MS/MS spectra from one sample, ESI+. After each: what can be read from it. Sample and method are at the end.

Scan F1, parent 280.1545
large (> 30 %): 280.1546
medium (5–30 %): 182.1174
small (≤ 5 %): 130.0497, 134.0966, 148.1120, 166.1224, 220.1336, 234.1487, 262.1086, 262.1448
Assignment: The ion is C15H22NO4+. Estimated probability 1.00. tR 1.9 min.
Assigned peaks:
  130.0497: C5H8NO3+ (C10H14O lost)
  134.0966: C9H12N+ (C6H10O4 lost)
  148.1120: C10H14N+ (C5H8O4 lost)
  166.1224: C10H16NO+ (C5H6O3 lost)
  182.1174: C10H16NO2+ (C5H6O2 lost)
  220.1336: C13H18NO2+ (C2H4O2 lost)
  234.1487: C14H20NO2+ (CH2O2 lost)
  262.1448: C15H20NO3+ (H2O lost)
  280.1546: precursor

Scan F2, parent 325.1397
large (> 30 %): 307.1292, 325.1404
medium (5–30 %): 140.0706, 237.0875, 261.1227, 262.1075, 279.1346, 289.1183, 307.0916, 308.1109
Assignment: The ion is C15H21N2O6+. Estimated probability 0.99. tR 2.0 min.
Assigned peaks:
  140.0706: C7H10NO2+ (C8H11NO4 lost)
  237.0875: C11H13N2O4+ (C4H8O2 lost)
  261.1227: C14H17N2O3+ (CH2O2 + H2O lost)
  262.1075: C14H16NO4+ (CH5NO2 lost)
  279.1346: C14H19N2O4+ (CH2O2 lost)
  289.1183: C15H17N2O4+ (2 H2O lost)
  307.1292: C15H19N2O5+ (H2O lost)
  325.1404: precursor

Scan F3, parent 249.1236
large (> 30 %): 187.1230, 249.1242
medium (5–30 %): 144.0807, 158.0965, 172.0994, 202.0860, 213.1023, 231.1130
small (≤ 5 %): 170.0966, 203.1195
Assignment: Ion C13H17N2O3+, likely [M+H]+ of C13H16N2O3; structure open. Estimated probability 0.90. tR 1.8 min.
Assigned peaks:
  144.0807: C10H10N+ (C3H7NO3 lost)
  158.0965: C11H12N+ (C2H5NO3 lost)
  170.0966: C12H12N+ (CH5NO3 lost)
  172.0994: C11H12N2+•
  187.1230: C12H15N2+ (CH2O3 lost)
  202.0860: C12H12NO2+ (CH5NO lost)
  213.1023: C13H13N2O+ (2 H2O lost)
  231.1130: C13H15N2O2+ (H2O lost)
  249.1242: precursor

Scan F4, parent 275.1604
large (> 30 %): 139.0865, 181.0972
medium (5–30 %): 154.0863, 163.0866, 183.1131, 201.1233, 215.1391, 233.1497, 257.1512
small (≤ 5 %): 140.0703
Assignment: The ion is C12H23N2O5+. Estimated probability 0.95. tR 1.8 min.
Assigned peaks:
  139.0865: C7H11N2O+ (C5H12O4 lost)
  140.0703: C7H10NO2+ (C5H13NO3 lost)
  154.0863: C8H12NO2+ (C4H11NO3 lost)
  163.0866: C9H11N2O+ (C3H12O4 lost)
  181.0972: C9H13N2O2+ (C3H10O3 lost)
  183.1131: C9H15N2O2+ (C3H8O3 lost)
  201.1233: C9H17N2O3+ (C3H6O2 lost)
  215.1391: C10H19N2O3+ (C2H4O2 lost)
  233.1497: C10H21N2O4+ (C2H2O lost)

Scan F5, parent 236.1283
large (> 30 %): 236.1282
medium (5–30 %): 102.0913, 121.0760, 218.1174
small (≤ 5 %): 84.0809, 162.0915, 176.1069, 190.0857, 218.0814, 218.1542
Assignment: The ion is C13H18NO3+. Estimated probability 0.99. tR 1.7 min.
Assigned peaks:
  84.0809: C5H10N+ (C8H8O3 lost)
  102.0913: C5H12NO+ (C8H6O2 lost)
  162.0915: C10H12NO+ (C3H6O2 lost)
  176.1069: C11H14NO+ (C2H4O2 lost)
  190.0857: C11H12NO2+ (C2H6O lost)
  218.1174: C13H16NO2+ (H2O lost)
  236.1282: precursor

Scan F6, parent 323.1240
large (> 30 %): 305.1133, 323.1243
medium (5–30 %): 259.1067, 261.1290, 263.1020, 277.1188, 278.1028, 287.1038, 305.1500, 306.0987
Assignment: The ion is C15H19N2O6+. Estimated probability 0.99. tR 2.0 min.
Assigned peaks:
  263.1020: C13H15N2O4+ (C2H4O2 lost)
  277.1188: C14H17N2O4+ (CH2O2 lost)
  278.1028: C14H16NO5+ (CH3NO lost)
  287.1038: C15H15N2O4+ (2 H2O lost)
  305.1133: C15H17N2O5+ (H2O lost)
  323.1243: precursor

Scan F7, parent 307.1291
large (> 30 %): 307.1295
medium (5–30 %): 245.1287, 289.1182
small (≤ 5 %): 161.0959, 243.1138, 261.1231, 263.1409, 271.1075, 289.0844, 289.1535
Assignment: The ion is C15H19N2O5+. Estimated probability 1.00. tR 1.8 min.
Assigned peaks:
  161.0959: C11H13O+ (C4H6N2O4 lost)
  243.1138: C14H15N2O2+ (CH2O2 + H2O lost)
  245.1287: C14H17N2O2+ (CH2O3 lost)
  261.1231: C14H17N2O3+ (CH2O2 lost)
  271.1075: C15H15N2O3+ (2 H2O lost)
  289.1182: C15H17N2O4+ (H2O lost)
  307.1295: precursor

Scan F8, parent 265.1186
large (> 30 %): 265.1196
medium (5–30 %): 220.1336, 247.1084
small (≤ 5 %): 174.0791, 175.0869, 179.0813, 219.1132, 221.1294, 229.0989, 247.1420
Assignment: The ion is C13H17N2O4+. Estimated probability 0.99. tR 1.9 min.
Assigned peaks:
  174.0791: C10H10N2O+•
  175.0869: C10H11N2O+ (C3H6O3 lost)
  179.0813: C9H11N2O2+ (C4H6O2 lost)
  219.1132: C12H15N2O2+ (CH2O2 lost)
  221.1294: C12H17N2O2+ (CO2 lost)
  247.1084: C13H15N2O3+ (H2O lost)
  265.1196: precursor

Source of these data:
Source given for the study: environmental samples
MS platform: Q Exactive
Preparation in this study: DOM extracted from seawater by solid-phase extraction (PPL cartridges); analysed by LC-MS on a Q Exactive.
Method: Q Exactive LC-MS
Setting: coral reef
Material: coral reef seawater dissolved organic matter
Extract: solid-phase extraction (PPL)
Data set: DOM - Curacao Coral Reef
